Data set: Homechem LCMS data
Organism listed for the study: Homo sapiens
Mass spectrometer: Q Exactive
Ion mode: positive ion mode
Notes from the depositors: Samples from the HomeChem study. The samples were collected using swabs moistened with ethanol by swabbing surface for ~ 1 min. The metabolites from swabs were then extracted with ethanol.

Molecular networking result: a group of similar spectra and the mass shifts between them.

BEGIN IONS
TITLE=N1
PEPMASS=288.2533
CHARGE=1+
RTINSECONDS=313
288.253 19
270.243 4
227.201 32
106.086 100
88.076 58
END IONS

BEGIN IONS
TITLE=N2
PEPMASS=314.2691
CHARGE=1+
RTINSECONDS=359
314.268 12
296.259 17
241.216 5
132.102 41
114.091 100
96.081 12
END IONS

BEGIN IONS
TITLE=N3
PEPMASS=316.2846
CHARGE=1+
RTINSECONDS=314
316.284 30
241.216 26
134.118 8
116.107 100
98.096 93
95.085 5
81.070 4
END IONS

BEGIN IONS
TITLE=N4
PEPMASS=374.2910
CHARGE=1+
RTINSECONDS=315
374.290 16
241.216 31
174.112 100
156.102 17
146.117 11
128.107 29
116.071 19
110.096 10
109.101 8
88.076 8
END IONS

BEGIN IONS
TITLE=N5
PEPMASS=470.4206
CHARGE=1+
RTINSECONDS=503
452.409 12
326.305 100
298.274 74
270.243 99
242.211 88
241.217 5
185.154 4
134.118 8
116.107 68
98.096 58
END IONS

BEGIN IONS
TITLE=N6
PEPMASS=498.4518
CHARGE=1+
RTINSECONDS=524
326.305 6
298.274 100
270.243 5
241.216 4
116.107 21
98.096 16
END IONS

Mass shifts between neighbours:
N2 - N1: 26.016 (+C2H2)
N3 - N2: 2.016 (+H2)
N6 - N2: 184.183 (+C12H24O)
N4 - N3: 58.006 (+C2H2O2)
N6 - N5: 28.031 (+C2H4)

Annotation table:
N1: Lauryl diethanolamide, C16H33NO3, [M+H]+, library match (level 2). SMILES CCCCCCCCCCCC(=O)N(CCO)CCO Chain isomers are possible. Compound class: Fatty Acyls.
N2: Fragment formulas: 296.259 C18H34NO2+, 241.216 C15H29O2+, 132.102 C6H14NO2+, 114.091 C6H12NO+. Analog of Lauric isopropanolamide (CCCCCCCCCCCC(=O)NCC(C)O); mass difference +56.0262, +C3H4O. That gives C18H35NO3 ([M+H]+). The link is tentative.
N3: Assigned ions: 241.216 C15H29O2+, 116.107 C6H14NO+, 98.096 C6H12N+. Likely formula C18H37NO3 ([M+H]+, ion C18H38NO3+). Class: Fatty Acyls.
N6: Composition C30H60NO4+; not identified further. Class: Fatty Acyls.
N4: Likely formula C20H39NO5 ([M+H]+, ion C20H40NO5+).
N5: Composition C28H56NO4+; not identified further. Class: Fatty Acyls.
